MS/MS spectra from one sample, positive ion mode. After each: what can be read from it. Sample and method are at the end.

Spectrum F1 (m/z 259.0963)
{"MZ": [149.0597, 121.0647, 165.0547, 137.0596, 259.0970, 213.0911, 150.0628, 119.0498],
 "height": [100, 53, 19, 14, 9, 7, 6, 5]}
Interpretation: C15H14O4, seen as [M+H]+; assigned to O-Desmethylangolensin, CC(C(=O)c1ccc(O)cc1O)c1ccc(O)cc1. Eluted at 4.4 min.
Peaks:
- m/z 259.0970 C15H15O4+ (precursor)
- m/z 213.0911 C14H13O2+ loss of CH2O2
- m/z 165.0547 C9H9O3+ from *C(C)C(=O)c1ccc(O)cc1O
- m/z 149.0597 C9H9O2+ from *C(=O)C(C)c1ccc(O)cc1
- m/z 137.0596 C8H9O2+
- m/z 121.0647 C8H9O+ from *C(C)c1ccc(O)cc1
- m/z 119.0498 C8H7O+
Chance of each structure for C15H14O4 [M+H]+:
- O-Desmethylangolensin, CC(C(=O)c1ccc(O)cc1O)c1ccc(O)cc1 97%
- none of these 3%

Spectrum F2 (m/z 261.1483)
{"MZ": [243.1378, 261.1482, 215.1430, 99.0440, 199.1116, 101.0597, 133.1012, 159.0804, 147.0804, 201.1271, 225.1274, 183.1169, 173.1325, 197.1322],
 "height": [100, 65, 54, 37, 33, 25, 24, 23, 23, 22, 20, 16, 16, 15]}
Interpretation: Likely formula C16H20O3 ([M+H]+, ion C16H21O3+). Eluted at 4.3 min.
Peaks:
- m/z 261.1482 C16H21O3+ (precursor)
- m/z 243.1378 C16H19O2+ loss of H2O
- m/z 225.1274 C16H17O+ loss of 2 H2O
- m/z 215.1430 C15H19O+ loss of CH2O2
- m/z 201.1271 C14H17O+ loss of C2H4O2
- m/z 199.1116 C14H15O+ loss of C2H6O2
- m/z 197.1322 C15H17+ loss of CH2O2 + H2O
- m/z 183.1169 C14H15+ loss of C2H6O3
- m/z 173.1325 C13H17+ loss of C3H4O3
- m/z 159.0804 C11H11O+
- m/z 147.0804 C10H11O+
- m/z 133.1012 C10H13+
- m/z 101.0597 C5H9O2+
- m/z 99.0440 C5H7O2+
Chance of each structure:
- CC(O)C=CC1C=CC(=O)C1=CCCCCCC(=O)O as [M+H-H2O]+ 7%
- CC=CCC1C=CC(=O)C1=CCC1CCCC(=O)O1 as [M+H]+ 5%
- none of these 88%

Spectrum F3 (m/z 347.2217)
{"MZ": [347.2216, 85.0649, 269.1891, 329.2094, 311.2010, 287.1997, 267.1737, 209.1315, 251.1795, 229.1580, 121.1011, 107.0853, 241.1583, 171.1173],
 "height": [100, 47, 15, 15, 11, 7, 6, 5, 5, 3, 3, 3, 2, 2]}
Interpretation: Likely formula C21H30O4 ([M+H]+, ion C21H31O4+). Eluted at 4.4 min.
Peaks:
- m/z 347.2216 C21H31O4+ (precursor)
- m/z 311.2010 C21H27O2+ loss of 2 H2O
- m/z 287.1997 C19H27O2+ loss of C2H4O2
- m/z 269.1891 C19H25O+ loss of C2H6O3
- m/z 267.1737 C19H23O+ loss of C2H8O3
- m/z 251.1795 C19H23+ loss of C2H8O4
- m/z 241.1583 C17H21O+
- m/z 229.1580 C16H21O+
- m/z 171.1173 C13H15+
- m/z 121.1011 C9H13+
- m/z 107.0853 C8H11+
- m/z 85.0649 C5H9O+
Chance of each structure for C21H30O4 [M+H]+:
- CC(=O)C1CCC2C3=CC(=O)C4CC(O)CCC4(C)C3C(O)CC12C 11%
- CC(=O)C1CCC2C3=CC(=O)C4CC(O)C(O)CC4(C)C3CCC12C 6%
- CC(=O)C1CCC2C3C(=O)C=C4CC(O)CCC4(C)C3C(O)CC12C 5%
- CC(=O)C1CCC2C3CC(O)C4=CC(=O)CC(O)C4(C)C3CCC12C 4%
- none of these 74%

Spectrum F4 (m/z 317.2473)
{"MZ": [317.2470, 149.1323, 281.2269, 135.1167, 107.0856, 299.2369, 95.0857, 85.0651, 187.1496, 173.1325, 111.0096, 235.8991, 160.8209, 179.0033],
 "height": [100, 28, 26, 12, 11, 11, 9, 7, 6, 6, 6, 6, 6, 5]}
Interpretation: Likely formula C21H32O2 ([M+H]+, ion C21H33O2+). Eluted at 4.4 min.
Peaks:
- m/z 317.2470 C21H33O2+ (precursor)
- m/z 299.2369 C21H31O+ loss of H2O
- m/z 281.2269 C21H29+ loss of 2 H2O
- m/z 173.1325 C13H17+
- m/z 149.1323 C11H17+
- m/z 135.1167 C10H15+
- m/z 107.0856 C8H11+
- m/z 95.0857 C7H11+
- m/z 85.0651 C5H9O+
Chance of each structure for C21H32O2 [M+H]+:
- CC(=O)C1=CCC2C3CCC4CC(O)CCC4(C)C3CCC12C 7%
- CC=C1CCC2C3CCC4CC(O)CCC4(C)C3C(=O)CC12C 6%
- pregn-20-yne-3,17-diol, (3alpha,5beta,17alpha)-, C#CC1(O)CCC2C3CCC4CC(O)CCC4(C)C3CCC21C 4%
- Methylstenbolone, CC1=CC2(C)C(CCC3C2CCC2(C)C3CCC2(C)O)CC1=O 4%
- none of these 79%

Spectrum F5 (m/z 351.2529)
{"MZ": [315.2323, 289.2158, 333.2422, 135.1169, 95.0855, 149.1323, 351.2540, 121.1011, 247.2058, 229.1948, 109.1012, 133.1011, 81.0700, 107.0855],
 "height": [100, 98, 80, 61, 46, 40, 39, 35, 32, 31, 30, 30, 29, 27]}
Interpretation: The ion is C21H35O4+. Eluted at 4.3 min.
Peaks:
- m/z 351.2540 C21H35O4+ (precursor)
- m/z 333.2422 C21H33O3+ loss of H2O
- m/z 315.2323 C21H31O2+ loss of 2 H2O
- m/z 289.2158 C19H29O2+ loss of C2H6O2
- m/z 247.2058 C17H27O+
- m/z 229.1948 C17H25+
- m/z 149.1323 C11H17+
- m/z 135.1169 C10H15+
- m/z 133.1011 C10H13+
- m/z 121.1011 C9H13+
- m/z 109.1012 C8H13+
- m/z 107.0855 C8H11+
- m/z 95.0855 C7H11+
- m/z 81.0700 C6H9+
Chance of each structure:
- CC12CCC(O)CC1CCC1C2CCC2(C)C1CCC2(O)CC(=O)O as [M+H]+ 18%
- Beta-Cortol, CC12CCC(O)CC1CCC1C2C(O)CC2(C)C1CCC2(O)C(O)CO as [M+H-H2O]+ 5%
- none of these 77%

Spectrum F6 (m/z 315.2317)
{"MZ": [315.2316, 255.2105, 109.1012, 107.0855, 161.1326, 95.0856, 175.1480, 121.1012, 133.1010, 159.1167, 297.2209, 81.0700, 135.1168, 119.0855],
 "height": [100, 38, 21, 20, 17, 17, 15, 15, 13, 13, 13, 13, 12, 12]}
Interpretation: The ion is C21H31O2+. Eluted at 4.3 min.
Peaks:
- m/z 315.2316 C21H31O2+ (precursor)
- m/z 297.2209 C21H29O+ loss of H2O
- m/z 255.2105 C19H27+ loss of C2H4O2
- m/z 175.1480 C13H19+
- m/z 161.1326 C12H17+
- m/z 159.1167 C12H15+
- m/z 135.1168 C10H15+
- m/z 133.1010 C10H13+
- m/z 121.1012 C9H13+
- m/z 119.0855 C9H11+
- m/z 109.1012 C8H13+
- m/z 107.0855 C8H11+
- m/z 95.0856 C7H11+
- m/z 81.0700 C6H9+

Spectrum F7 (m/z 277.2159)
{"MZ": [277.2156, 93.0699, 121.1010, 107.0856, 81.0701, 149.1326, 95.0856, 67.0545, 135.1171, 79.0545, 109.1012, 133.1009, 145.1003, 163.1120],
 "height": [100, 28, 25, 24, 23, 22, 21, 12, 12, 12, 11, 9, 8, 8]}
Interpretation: C18H30O3, [M+H-H2O]+: FA 18:3;O or an isomer (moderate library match). The places of the oxygens and of any double bond are not determined. Eluted at 4.4 min.
Peaks:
- m/z 277.2156 C18H29O2+ (precursor)
- m/z 163.1120 C11H15O+
- m/z 149.1326 C11H17+
- m/z 145.1003 C11H13+
- m/z 135.1171 C10H15+
- m/z 133.1009 C10H13+
- m/z 121.1010 C9H13+
- m/z 109.1012 C8H13+
- m/z 107.0856 C8H11+
- m/z 95.0856 C7H11+
- m/z 93.0699 C7H9+
- m/z 81.0701 C6H9+
- m/z 79.0545 C6H7+
- m/z 67.0545 C5H7+

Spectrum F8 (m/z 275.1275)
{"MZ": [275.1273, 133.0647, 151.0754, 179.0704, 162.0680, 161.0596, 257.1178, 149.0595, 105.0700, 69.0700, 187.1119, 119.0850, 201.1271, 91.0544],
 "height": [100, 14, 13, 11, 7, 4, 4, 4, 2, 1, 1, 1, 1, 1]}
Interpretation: The ion is C16H19O4+. Eluted at 4.4 min.
Peaks:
- m/z 275.1273 C16H19O4+ (precursor)
- m/z 257.1178 C16H17O3+ loss of H2O
- m/z 201.1271 C14H17O+ loss of C2H2O3
- m/z 187.1119 C13H15O+ loss of C3H4O3
- m/z 179.0704 C10H11O3+ loss of C6H8O
- m/z 162.0680 C10H10O2+•
- m/z 161.0596 C10H9O2+
- m/z 151.0754 C9H11O2+
- m/z 149.0595 C9H9O2+
- m/z 133.0647 C9H9O+
- m/z 119.0850 C9H11+
- m/z 105.0700 C8H9+
- m/z 91.0544 C7H7+
- m/z 69.0700 C5H9+

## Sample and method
Species: Rattus
MS platform: Q Exactive
Preparation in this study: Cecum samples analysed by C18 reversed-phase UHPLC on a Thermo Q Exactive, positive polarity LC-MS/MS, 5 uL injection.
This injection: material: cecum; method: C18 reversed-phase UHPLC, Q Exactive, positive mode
Project: SEED - Rat Cecum
